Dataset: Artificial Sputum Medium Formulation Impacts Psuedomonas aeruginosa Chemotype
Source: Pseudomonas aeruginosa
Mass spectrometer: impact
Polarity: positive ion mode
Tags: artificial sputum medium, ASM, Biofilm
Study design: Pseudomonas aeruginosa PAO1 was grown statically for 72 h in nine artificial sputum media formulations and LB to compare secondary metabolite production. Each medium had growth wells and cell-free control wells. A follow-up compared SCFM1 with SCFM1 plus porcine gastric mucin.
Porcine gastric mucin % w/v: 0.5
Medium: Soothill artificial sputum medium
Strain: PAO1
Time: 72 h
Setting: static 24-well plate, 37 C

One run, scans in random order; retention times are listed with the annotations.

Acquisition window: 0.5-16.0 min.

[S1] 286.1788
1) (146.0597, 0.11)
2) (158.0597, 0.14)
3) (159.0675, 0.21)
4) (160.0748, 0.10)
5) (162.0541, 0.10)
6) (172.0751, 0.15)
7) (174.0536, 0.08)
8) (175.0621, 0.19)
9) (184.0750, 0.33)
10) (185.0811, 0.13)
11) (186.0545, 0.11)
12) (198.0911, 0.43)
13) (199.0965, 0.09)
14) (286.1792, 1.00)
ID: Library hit: CCCCCC=CCc1c(C)c(O)c2ccccc2[n+]1[O-]; C18H23NO2; [M+H]+. RT 6.0 min.
Peak assignments: 146.0597 = C9H8NO+ (loss of C9H16O) | 158.0597 = C10H8NO+ (loss of C8H16O) | 159.0675 = C10H9NO+• | 160.0748 = C10H10NO+ (loss of C8H14O) | 162.0541 = C9H8NO2+ (loss of C9H16) | 172.0751 = C11H10NO+ (loss of C7H14O) | 174.0536 = C10H8NO2+ (*c1c(C)c(O)c2ccccc2[n+]1[O-]) | 175.0621 = C10H9NO2+• | 184.0750 = C12H10NO+ (loss of C6H14O) | 186.0545 = C11H8NO2+ (loss of C7H16) | 198.0911 = C13H12NO+ (loss of C5H12O) | 286.1792 = precursor

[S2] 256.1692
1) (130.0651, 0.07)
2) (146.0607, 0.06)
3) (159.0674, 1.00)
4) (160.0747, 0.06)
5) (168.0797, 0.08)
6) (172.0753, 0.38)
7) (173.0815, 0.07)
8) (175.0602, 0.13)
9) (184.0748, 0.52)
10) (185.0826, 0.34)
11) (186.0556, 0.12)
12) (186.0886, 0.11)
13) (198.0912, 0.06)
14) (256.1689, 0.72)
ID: Precursor ion composition C17H22NO+; no structure assigned. RT 5.8 min.
Peak assignments: 130.0651 = C9H8N+ (loss of C8H14O) | 159.0674 = C10H9NO+• | 160.0747 = C10H10NO+ (loss of C7H12) | 168.0797 = C12H10N+ (loss of C5H12O) | 172.0753 = C11H10NO+ (loss of C6H12) | 184.0748 = C12H10NO+ (loss of C5H12) | 185.0826 = C12H11NO+• | 198.0912 = C13H12NO+ (loss of C4H10) | 256.1689 = precursor

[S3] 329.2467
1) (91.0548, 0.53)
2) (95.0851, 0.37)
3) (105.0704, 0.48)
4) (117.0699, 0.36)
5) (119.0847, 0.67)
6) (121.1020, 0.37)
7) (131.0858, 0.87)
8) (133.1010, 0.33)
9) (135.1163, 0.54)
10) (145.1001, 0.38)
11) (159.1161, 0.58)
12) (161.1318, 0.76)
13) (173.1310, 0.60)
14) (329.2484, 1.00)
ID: Ion formula C22H33O2+; adduct and structure open. RT 8.3 min.
Peak assignments: 91.0548 = C7H7+ | 95.0851 = C7H11+ | 105.0704 = C8H9+ | 117.0699 = C9H9+ | 119.0847 = C9H11+ | 131.0858 = C10H11+ (loss of C12H22O2) | 133.1010 = C10H13+ (loss of C12H20O2) | 135.1163 = C10H15+ (loss of C12H18O2) | 145.1001 = C11H13+ (loss of C11H20O2) | 159.1161 = C12H15+ (loss of C10H18O2) | 161.1318 = C12H17+ (loss of C10H16O2) | 329.2484 = precursor

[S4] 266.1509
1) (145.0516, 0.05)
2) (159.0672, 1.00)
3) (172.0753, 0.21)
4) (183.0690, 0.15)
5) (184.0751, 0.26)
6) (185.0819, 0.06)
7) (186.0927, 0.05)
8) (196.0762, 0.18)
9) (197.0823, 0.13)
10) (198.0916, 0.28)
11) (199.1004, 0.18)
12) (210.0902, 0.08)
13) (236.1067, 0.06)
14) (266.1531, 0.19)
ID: [M+Na]+ of C16H21NO: HHQ, CCCCCCCc1cc(=O)c2ccccc2[nH]1. Class: Quinolines and derivatives. This ion alone may not settle the call. RT 5.3 min.
Peak assignments: 159.0672 = C10H9NO+• | 172.0753 = C11H10NO+ (*CCc1cc(=O)c2ccccc2[nH]1) | 266.1531 = precursor

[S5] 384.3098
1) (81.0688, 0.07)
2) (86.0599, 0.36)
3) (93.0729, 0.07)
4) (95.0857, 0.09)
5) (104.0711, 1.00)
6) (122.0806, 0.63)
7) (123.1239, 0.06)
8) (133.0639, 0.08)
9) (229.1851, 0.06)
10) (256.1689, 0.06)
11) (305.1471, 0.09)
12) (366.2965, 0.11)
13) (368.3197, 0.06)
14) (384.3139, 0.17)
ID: Ion formula C22H42NO4+; adduct and structure open. RT 6.1 min.
Peak assignments: 81.0688 = C6H9+ | 86.0599 = C4H8NO+ | 95.0857 = C7H11+ | 104.0711 = C4H10NO2+ | 122.0806 = C4H12NO3+ | 133.0639 = C9H9O+ | 384.3139 = precursor

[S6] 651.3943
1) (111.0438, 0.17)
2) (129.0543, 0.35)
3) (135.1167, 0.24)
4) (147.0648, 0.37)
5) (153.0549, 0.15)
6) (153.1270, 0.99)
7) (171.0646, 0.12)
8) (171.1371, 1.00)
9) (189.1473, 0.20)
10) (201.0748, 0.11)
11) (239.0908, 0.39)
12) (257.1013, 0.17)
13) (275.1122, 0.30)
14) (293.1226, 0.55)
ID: C32H59O13+; most likely C32H58O13 as [M+H]+. No structure assigned. Class: Fatty Acyls. RT 6.7 min.
Candidates for C32H58O13 [M+H]+, with the chance of each: 0.49 Rha-Rha-C10-C10, CCCCCCCC(CC(=O)O)OC(=O)CC(CCCCCCC)OC1OC(C)C(O)C(O)C1OC1OC(C)C(O)C(O)C1O | 0.08 CCCCCCCC(CC(=O)O)OC(=O)CC(CCCCCCC)OC1OC(C)C(O)C(OC2OC(C)C(O)C(O)C2O)C1O | 0.43 not listed
Peak assignments: 111.0438 = C6H7O2+ | 129.0543 = C6H9O3+ | 135.1167 = C10H15+ | 147.0648 = C6H11O4+ | 153.0549 = C8H9O3+ | 153.1270 = C10H17O+ | 171.0646 = C8H11O4+ | 171.1371 = C10H19O2+ | 189.1473 = C10H21O3+ | 201.0748 = C9H13O5+ | 239.0908 = C12H15O5+ | 257.1013 = C12H17O6+ | 275.1122 = C12H19O7+ | 293.1226 = C12H21O8+

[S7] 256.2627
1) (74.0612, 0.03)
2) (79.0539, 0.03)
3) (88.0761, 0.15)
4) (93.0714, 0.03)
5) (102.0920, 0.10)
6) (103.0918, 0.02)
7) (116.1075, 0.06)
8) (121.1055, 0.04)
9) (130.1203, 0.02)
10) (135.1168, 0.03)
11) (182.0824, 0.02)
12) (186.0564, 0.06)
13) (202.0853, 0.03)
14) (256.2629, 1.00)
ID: C16H34NO+; most likely C16H33NO as [M+H]+. No structure assigned. Class: Fatty Acyls. RT 8.2 min.
Peak assignments: 79.0539 = C6H7+ (loss of C10H27NO) | 88.0761 = C4H10NO+ (loss of C12H24) | 102.0920 = C5H12NO+ (loss of C11H22) | 116.1075 = C6H14NO+ (loss of C10H20) | 135.1168 = C10H15+ (loss of C6H19NO) | 256.2629 = precursor

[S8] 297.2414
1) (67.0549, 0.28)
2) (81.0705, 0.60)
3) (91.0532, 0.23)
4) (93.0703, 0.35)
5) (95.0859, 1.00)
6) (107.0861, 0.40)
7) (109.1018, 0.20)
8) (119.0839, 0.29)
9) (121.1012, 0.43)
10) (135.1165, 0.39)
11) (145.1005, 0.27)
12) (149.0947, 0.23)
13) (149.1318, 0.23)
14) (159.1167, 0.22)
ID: Ion formula C18H33O3+; adduct and structure open. RT 5.4 min.
Peak assignments: 67.0549 = C5H7+ | 81.0705 = C6H9+ | 91.0532 = C7H7+ | 93.0703 = C7H9+ | 95.0859 = C7H11+ | 107.0861 = C8H11+ (loss of C10H22O3) | 109.1018 = C8H13+ (loss of C10H20O3) | 121.1012 = C9H13+ (loss of C9H20O3) | 135.1165 = C10H15+ (loss of C8H18O3) | 145.1005 = C11H13+ (loss of C7H20O3) | 149.1318 = C11H17+ (loss of C7H16O3) | 159.1167 = C12H15+ (loss of C6H18O3)

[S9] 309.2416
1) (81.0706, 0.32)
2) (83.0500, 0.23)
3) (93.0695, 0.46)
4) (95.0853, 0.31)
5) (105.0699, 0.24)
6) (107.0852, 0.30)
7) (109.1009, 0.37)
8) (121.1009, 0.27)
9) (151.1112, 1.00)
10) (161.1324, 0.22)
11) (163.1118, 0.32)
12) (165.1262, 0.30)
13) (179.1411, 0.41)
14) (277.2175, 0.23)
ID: Ion formula C19H33O3+; adduct and structure open. RT 8.0 min.
Peak assignments: 81.0706 = C6H9+ | 93.0695 = C7H9+ | 95.0853 = C7H11+ | 105.0699 = C8H9+ | 107.0852 = C8H11+ | 109.1009 = C8H13+ | 121.1009 = C9H13+ (loss of C10H20O3) | 151.1112 = C10H15O+ (loss of C9H18O2) | 161.1324 = C12H17+ (loss of C7H16O3) | 163.1118 = C11H15O+ (loss of C8H18O2) | 165.1262 = C11H17O+ (loss of C8H16O2)

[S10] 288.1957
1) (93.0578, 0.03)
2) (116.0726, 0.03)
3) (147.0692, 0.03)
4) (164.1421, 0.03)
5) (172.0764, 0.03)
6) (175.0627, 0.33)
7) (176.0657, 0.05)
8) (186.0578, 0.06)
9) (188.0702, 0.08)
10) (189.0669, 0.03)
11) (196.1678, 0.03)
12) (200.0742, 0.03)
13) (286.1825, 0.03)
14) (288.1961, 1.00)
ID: Ion formula C18H26NO2+; adduct and structure open. Class: Quinolines and derivatives. RT 8.1 min.
Peak assignments: 164.1421 = C11H18N+ (loss of C7H8O2) | 175.0627 = C10H9NO2+• | 188.0702 = C11H10NO2+ (loss of C7H16) | 288.1961 = precursor

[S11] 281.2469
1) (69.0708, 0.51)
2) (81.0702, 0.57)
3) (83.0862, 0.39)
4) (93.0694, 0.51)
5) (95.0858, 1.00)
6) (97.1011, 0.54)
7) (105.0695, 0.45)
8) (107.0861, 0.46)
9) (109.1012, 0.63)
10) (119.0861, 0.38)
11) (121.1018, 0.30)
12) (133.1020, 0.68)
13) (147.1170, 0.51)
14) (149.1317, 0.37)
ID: Ion formula C18H33O2+; adduct and structure open. Class: Fatty Acyls. RT 8.5 min.
Peak assignments: 81.0702 = C6H9+ | 83.0862 = C6H11+ (loss of C12H22O2) | 93.0694 = C7H9+ (loss of C11H24O2) | 95.0858 = C7H11+ (loss of C11H22O2) | 97.1011 = C7H13+ (loss of C11H20O2) | 105.0695 = C8H9+ (loss of C10H24O2) | 107.0861 = C8H11+ (loss of C10H22O2) | 109.1012 = C8H13+ (loss of C10H20O2) | 119.0861 = C9H11+ (loss of C9H22O2) | 121.1018 = C9H13+ (loss of C9H20O2) | 147.1170 = C11H15+ (loss of C7H18O2) | 149.1317 = C11H17+ (loss of C7H16O2)

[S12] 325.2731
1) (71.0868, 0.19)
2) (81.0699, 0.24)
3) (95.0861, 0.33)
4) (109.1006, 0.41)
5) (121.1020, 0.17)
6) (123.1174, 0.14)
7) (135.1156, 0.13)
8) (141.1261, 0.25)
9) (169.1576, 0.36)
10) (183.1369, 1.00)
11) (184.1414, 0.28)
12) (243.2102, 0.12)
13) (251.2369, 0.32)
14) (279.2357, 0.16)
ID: Ion formula C20H37O3+; adduct and structure open. RT 8.7 min.
Peak assignments: 81.0699 = C6H9+ | 95.0861 = C7H11+ | 109.1006 = C8H13+ | 123.1174 = C9H15+ | 135.1156 = C10H15+ (loss of C10H22O3) | 141.1261 = C9H17O+ (loss of C11H20O2) | 169.1576 = C11H21O+ (loss of C9H16O2) | 183.1369 = C11H19O2+ (loss of C9H18O) | 243.2102 = C18H27+ (loss of C2H10O3) | 251.2369 = C17H31O+ (loss of C3H6O2)

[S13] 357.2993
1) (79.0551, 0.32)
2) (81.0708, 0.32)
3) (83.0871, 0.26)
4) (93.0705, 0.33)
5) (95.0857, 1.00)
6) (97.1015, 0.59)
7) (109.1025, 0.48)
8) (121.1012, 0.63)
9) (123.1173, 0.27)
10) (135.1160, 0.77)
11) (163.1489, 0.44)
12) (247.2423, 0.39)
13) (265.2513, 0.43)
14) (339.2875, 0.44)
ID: C21H40O4, [M+H]+: MG 18:1 or an isomer (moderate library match). The chain is known only by its carbons and double bonds. Class: monoacylglycerol. RT 8.6 min.
Peak assignments: 93.0705 = C7H9+ | 95.0857 = C7H11+ | 97.1015 = C7H13+ | 121.1012 = C9H13+ | 123.1173 = C9H15+ | 135.1160 = C10H15+ | 247.2423 = C18H31+ (loss of C3H10O4) | 265.2513 = C18H33O+ (loss of C3H8O3) | 339.2875 = C21H39O3+ (loss of H2O)

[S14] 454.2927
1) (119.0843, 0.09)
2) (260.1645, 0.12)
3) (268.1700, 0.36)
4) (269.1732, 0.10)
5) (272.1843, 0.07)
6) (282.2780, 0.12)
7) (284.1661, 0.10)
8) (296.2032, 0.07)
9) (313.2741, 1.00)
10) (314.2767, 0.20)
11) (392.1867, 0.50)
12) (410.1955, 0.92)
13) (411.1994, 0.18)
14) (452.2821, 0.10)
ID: [M+H]+ of LPE 16:0, C21H44NO7P (rule-based lipid annotation). RT 6.5 min.
Peak assignments: 119.0843 = C9H11+ | 272.1843 = C14H26NO4+ (loss of C7H19O3P) | 282.2780 = C18H36NO+ (loss of C3H9O6P) | 313.2741 = C19H37O3+ (loss of C2H8NO4P)

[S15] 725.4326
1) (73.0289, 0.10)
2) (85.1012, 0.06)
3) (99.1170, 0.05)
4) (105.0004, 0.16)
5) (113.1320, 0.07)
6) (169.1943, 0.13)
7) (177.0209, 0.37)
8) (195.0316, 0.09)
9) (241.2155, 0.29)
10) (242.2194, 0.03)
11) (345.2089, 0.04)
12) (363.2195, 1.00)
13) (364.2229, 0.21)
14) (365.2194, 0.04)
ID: Ion formula C36H69O10S2+; adduct and structure open. RT 7.0 min.
Peak assignments: 73.0289 = C3H5O2+ | 85.1012 = C6H13+ | 99.1170 = C7H15+ | 105.0004 = C3H5O2S+ | 113.1320 = C8H17+ | 169.1943 = C12H25+ | 177.0209 = C6H9O4S+ | 195.0316 = C6H11O5S+ | 241.2155 = C15H29O2+ | 363.2195 = C18H35O5S+

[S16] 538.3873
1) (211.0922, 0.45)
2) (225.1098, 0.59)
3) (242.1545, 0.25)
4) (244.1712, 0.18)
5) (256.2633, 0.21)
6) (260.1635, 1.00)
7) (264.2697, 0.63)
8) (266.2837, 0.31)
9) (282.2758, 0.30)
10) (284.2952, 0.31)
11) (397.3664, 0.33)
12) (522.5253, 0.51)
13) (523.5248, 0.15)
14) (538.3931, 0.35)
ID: Level 3: LPE 22:0 | C27H56NO7P | [M+H]+. The spectrum gives chain length, not branching or attachment site. RT 8.9 min.
Peak assignments: 242.1545 = C16H20NO+ | 256.2633 = C16H34NO+ | 260.1635 = C16H22NO2+ | 266.2837 = C18H36N+ | 284.2952 = C18H38NO+ | 397.3664 = C25H49O3+ (loss of C2H8NO4P)

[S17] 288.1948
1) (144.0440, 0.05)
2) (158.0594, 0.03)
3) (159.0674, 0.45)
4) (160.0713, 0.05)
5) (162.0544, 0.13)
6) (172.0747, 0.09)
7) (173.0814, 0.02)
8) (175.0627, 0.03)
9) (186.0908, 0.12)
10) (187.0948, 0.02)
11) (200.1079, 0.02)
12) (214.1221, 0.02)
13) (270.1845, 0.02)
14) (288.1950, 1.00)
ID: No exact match. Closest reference: a known compound, CCCCCCCCCc1c(C)c(O)c2ccccc2[n+]1[O-] ([M+H]+ 302.2115), shifted by -14.0157 (-CH2). 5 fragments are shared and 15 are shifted. Likely C18H25NO2, observed as [M+H]+. Probably one CH2 fewer (demethylated form or lower homolog); the site is not known. The formula is firmer than the structure. RT 6.1 min.
Peak assignments: 144.0440 = C9H6NO+ (loss of C9H20O) | 158.0594 = C10H8NO+ (loss of C8H18O) | 159.0674 = C10H9NO+• | 162.0544 = C9H8NO2+ (loss of C9H18) | 172.0747 = C11H10NO+ (loss of C7H16O) | 186.0908 = C12H12NO+ (loss of C6H14O) | 214.1221 = C14H16NO+ (loss of C4H10O) | 270.1845 = C18H24NO+ (loss of H2O) | 288.1950 = precursor

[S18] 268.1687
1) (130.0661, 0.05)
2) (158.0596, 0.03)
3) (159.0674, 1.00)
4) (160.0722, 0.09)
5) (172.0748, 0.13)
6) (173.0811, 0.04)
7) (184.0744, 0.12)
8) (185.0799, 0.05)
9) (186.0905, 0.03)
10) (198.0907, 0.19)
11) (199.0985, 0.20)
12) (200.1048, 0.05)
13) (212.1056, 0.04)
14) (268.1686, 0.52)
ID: C18H22NO+; most likely C18H21NO as [M+H]+. No structure assigned. Class: Quinolines and derivatives. RT 5.2 min.
Candidates for C18H21NO [M+H]+, with the chance of each: 0.30 2-nona-3,6-dienyl-1H-quinolin-4-one, CCC=CCC=CCCc1cc(=O)c2ccccc2[nH]1 | 0.70 not listed
Peak assignments: 159.0674 = C10H9NO+• | 172.0748 = C11H10NO+ (loss of C7H12) | 184.0744 = C12H10NO+ (loss of C6H12) | 198.0907 = C13H12NO+ (loss of C5H10) | 199.0985 = C13H13NO+• | 212.1056 = C14H14NO+ (loss of C4H8) | 268.1686 = precursor

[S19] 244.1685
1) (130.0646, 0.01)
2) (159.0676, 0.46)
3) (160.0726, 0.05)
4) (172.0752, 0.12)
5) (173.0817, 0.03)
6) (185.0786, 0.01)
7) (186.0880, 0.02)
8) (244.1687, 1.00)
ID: [M+H]+ of C16H21NO: HHQ, CCCCCCCc1cc(=O)c2ccccc2[nH]1. Class: Quinolines and derivatives. RT 5.2 min.
Candidates for C16H21NO [M+H]+, with the chance of each: 1.00 HHQ, CCCCCCCc1cc(=O)c2ccccc2[nH]1 | 0.00 not listed
Peak assignments: 159.0676 = C10H9NO+• | 172.0752 = C11H10NO+ (*CCc1cc(=O)c2ccccc2[nH]1) | 244.1687 = precursor

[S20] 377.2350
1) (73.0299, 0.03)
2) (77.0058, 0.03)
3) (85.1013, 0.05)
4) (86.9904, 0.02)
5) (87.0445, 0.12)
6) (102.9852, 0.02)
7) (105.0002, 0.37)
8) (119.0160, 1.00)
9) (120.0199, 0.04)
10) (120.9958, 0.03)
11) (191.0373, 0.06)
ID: C19H37O5S+; most likely C19H36O5S as [M+H]+. No structure assigned. Class: Carboxylic acids and derivatives. RT 7.6 min.
Peak assignments: 85.1013 = C6H13+ | 87.0445 = C4H7O2+ | 105.0002 = C3H5O2S+ | 119.0160 = C4H7O2S+ | 191.0373 = C7H11O4S+ (loss of C12H26O)

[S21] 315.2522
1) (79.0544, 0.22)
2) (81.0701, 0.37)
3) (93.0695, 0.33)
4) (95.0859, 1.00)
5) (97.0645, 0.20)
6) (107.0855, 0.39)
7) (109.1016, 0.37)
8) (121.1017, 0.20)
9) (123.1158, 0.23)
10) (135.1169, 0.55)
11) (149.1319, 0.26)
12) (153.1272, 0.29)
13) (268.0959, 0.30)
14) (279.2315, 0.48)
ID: C18H35O4+; most likely C18H34O4 as [M+H]+. No structure assigned. RT 6.2 min.
Peak assignments: 79.0544 = C6H7+ | 81.0701 = C6H9+ | 93.0695 = C7H9+ | 95.0859 = C7H11+ | 97.0645 = C6H9O+ | 107.0855 = C8H11+ | 109.1016 = C8H13+ | 121.1017 = C9H13+ (loss of C9H22O4) | 123.1158 = C9H15+ (loss of C9H20O4) | 135.1169 = C10H15+ (loss of C8H20O4) | 149.1319 = C11H17+ (loss of C7H18O4) | 153.1272 = C10H17O+ (loss of C8H18O3) | 279.2315 = C18H31O2+ (loss of 2 H2O)

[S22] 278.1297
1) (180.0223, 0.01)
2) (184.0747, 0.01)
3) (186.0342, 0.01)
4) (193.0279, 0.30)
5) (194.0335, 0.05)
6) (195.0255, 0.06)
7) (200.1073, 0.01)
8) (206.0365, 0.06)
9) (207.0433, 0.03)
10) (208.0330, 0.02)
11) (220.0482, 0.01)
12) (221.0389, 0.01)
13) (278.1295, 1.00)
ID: C16H21ClNO+; most likely C16H20ClNO as [M+H]+. No structure assigned. Class: Quinolines and derivatives. RT 5.9 min.
Peak assignments: 193.0279 = C10H8ClNO+• | 206.0365 = C11H9ClNO+ (loss of C5H12) | 278.1295 = precursor

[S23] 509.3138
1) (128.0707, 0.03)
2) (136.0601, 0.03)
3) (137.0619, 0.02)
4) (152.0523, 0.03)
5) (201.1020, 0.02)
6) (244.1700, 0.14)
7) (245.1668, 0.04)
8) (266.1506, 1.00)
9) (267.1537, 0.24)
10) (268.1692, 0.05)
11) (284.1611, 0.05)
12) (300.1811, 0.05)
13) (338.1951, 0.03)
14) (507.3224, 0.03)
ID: Ion formula C32H42N2NaO2+; adduct and structure open. RT 5.3 min.
Peak assignments: 244.1700 = C16H22NO+ | 266.1506 = C16H21NNaO+ | 268.1692 = C18H22NO+ | 284.1611 = C16H23NNaO2+

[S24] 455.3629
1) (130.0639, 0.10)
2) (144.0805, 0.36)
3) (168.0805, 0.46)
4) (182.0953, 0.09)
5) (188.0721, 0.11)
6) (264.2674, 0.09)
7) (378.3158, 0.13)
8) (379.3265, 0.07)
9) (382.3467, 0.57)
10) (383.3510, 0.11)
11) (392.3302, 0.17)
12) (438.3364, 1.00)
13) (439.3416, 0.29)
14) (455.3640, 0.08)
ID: C29H47N2O2+; most likely C29H46N2O2 as [M+H]+. No structure assigned. RT 8.1 min.
Candidates for C29H46N2O2 [M+H]+, with the chance of each: 0.20 CCCCCCCCCCCCCCCCCC1NC(C(=O)O)Cc2c1[nH]c1ccccc21 (in silico) | 0.80 not listed
Peak assignments: 130.0639 = C9H8N+ | 144.0805 = C10H10N+ | 168.0805 = C12H10N+ | 182.0953 = C13H12N+ | 264.2674 = C18H34N+ (loss of C11H13NO2) | 378.3158 = C27H40N+ (loss of C2H7NO2) | 382.3467 = C27H44N+ (loss of C2H3NO2) | 392.3302 = C28H42N+ (loss of CH5NO2) | 438.3364 = C29H44NO2+ (loss of NH3) | 455.3640 = precursor

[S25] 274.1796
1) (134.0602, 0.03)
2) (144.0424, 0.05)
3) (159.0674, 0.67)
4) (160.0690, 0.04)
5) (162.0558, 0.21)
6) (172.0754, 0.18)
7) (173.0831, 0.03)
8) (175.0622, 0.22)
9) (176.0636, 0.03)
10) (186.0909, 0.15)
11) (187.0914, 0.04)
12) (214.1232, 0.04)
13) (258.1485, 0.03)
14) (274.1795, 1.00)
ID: C17H24NO2+; most likely C17H23NO2 as [M+H]+. No structure assigned. Class: Quinolines and derivatives. RT 5.8 min.
Candidates for C17H23NO2 [M+H]+, with the chance of each: 0.48 2-n-octyl-4-hydroxyquinoline N-oxide, CCCCCCCCc1cc(O)c2ccccc2[n+]1[O-] | 0.05 2-heptyl-1-methoxy-4(1H)-quinolinone, CCCCCCCc1cc(=O)c2ccccc2n1OC | 0.47 not listed
Peak assignments: 134.0602 = C8H8NO+ (loss of C9H16O) | 159.0674 = C10H9NO+• | 172.0754 = C11H10NO+ (loss of C6H14O) | 175.0622 = C10H9NO2+• | 186.0909 = C12H12NO+ (loss of C5H12O) | 214.1232 = C14H16NO+ (loss of C3H8O) | 258.1485 = C16H20NO2+ (loss of CH4) | 274.1795 = precursor

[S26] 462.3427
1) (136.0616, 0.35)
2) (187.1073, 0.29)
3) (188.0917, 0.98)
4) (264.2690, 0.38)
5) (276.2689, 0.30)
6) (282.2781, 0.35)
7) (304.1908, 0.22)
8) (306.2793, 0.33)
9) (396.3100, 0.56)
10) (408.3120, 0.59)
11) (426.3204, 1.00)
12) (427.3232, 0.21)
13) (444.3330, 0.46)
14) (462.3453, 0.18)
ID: C24H48NO7+; most likely C24H47NO7 as [M+H]+. No structure assigned. RT 5.5 min.
Candidates for C24H47NO7 [M+H]+, with the chance of each: 0.07 CCCCCCCCCCCCCC=CC(O)C(CO)NC(C=O)C(O)C(O)C(O)CO (in silico) | 0.05 CCCCCCCC(CCCCCC=CC(O)C(N)CO)C1OC(CO)C(O)C(O)C1O | 0.04 CCCCCCCCCCCCCC=CC(O)(C(N)CO)C1OC(CO)C(O)C(O)C1O | 0.84 not listed
Peak assignments: 188.0917 = C8H14NO4+ | 264.2690 = C18H34N+ (loss of C6H14O7) | 282.2781 = C18H36NO+ (loss of C6H12O6) | 396.3100 = C23H42NO4+ (loss of CH6O3) | 408.3120 = C24H42NO4+ (loss of 3 H2O) | 426.3204 = C24H44NO5+ (loss of 2 H2O) | 444.3330 = C24H46NO6+ (loss of H2O) | 462.3453 = precursor

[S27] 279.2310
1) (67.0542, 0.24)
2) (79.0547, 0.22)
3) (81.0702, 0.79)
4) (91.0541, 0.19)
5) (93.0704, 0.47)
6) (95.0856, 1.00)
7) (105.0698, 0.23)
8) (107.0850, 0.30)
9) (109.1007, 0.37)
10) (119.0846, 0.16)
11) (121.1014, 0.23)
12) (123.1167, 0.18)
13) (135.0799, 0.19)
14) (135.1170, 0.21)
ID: Ion formula C18H31O2+; adduct and structure open. Class: Fatty Acyls. RT 6.7 min.
Peak assignments: 67.0542 = C5H7+ | 79.0547 = C6H7+ | 81.0702 = C6H9+ (loss of C12H22O2) | 91.0541 = C7H7+ (loss of C11H24O2) | 93.0704 = C7H9+ (loss of C11H22O2) | 95.0856 = C7H11+ (loss of C11H20O2) | 105.0698 = C8H9+ (loss of C10H22O2) | 107.0850 = C8H11+ (loss of C10H20O2) | 109.1007 = C8H13+ (loss of C10H18O2) | 119.0846 = C9H11+ (loss of C9H20O2) | 121.1014 = C9H13+ (loss of C9H18O2) | 123.1167 = C9H15+ (loss of C9H16O2) | 135.0799 = C9H11O+ (loss of C9H20O) | 135.1170 = C10H15+ (loss of C8H16O2)

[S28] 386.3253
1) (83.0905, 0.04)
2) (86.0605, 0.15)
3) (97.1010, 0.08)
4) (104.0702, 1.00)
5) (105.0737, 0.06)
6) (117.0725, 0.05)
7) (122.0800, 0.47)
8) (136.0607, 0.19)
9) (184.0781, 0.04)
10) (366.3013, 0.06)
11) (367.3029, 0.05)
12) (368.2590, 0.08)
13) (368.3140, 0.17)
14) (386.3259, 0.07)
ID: Ion formula C22H44NO4+; adduct and structure open. Class: Fatty Acyls. RT 6.1 min.
Peak assignments: 86.0605 = C4H8NO+ | 97.1010 = C7H13+ | 104.0702 = C4H10NO2+ | 122.0800 = C4H12NO3+ | 136.0607 = C4H10NO4+ | 368.3140 = C22H42NO3+ (loss of H2O) | 386.3259 = precursor

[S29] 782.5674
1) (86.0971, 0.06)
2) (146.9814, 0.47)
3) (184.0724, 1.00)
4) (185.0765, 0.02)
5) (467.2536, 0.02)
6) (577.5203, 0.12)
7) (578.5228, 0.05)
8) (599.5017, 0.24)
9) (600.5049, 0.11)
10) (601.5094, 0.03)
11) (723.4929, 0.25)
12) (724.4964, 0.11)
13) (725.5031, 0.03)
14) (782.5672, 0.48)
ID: Ion formula C42H82NNaO8P+; adduct and structure open. Class: Glycerophospholipids. RT 8.5 min.
Peak assignments: 86.0971 = C5H12N+ | 146.9814 = C2H5NaO4P+ | 723.4929 = C39H73NaO8P+ (loss of C3H9N) | 782.5672 = precursor

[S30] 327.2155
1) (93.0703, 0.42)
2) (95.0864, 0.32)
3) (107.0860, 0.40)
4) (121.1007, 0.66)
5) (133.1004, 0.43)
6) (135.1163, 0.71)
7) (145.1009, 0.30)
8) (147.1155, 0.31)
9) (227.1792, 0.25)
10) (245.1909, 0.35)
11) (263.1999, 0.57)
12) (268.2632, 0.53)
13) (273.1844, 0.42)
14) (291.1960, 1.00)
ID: C18H31O5+; most likely C18H30O5 as [M+H]+. No structure assigned. RT 5.4 min.
Peak assignments: 93.0703 = C7H9+ | 107.0860 = C8H11+ | 121.1007 = C9H13+ | 133.1004 = C10H13+ (loss of C8H18O5) | 135.1163 = C10H15+ (loss of C8H16O5) | 145.1009 = C11H13+ (loss of C7H18O5) | 147.1155 = C11H15+ (loss of C7H16O5) | 227.1792 = C17H23+ (loss of CH8O5) | 263.1999 = C17H27O2+ (loss of CH2O2 + H2O) | 273.1844 = C18H25O2+ (loss of 3 H2O) | 291.1960 = C18H27O3+ (loss of 2 H2O)
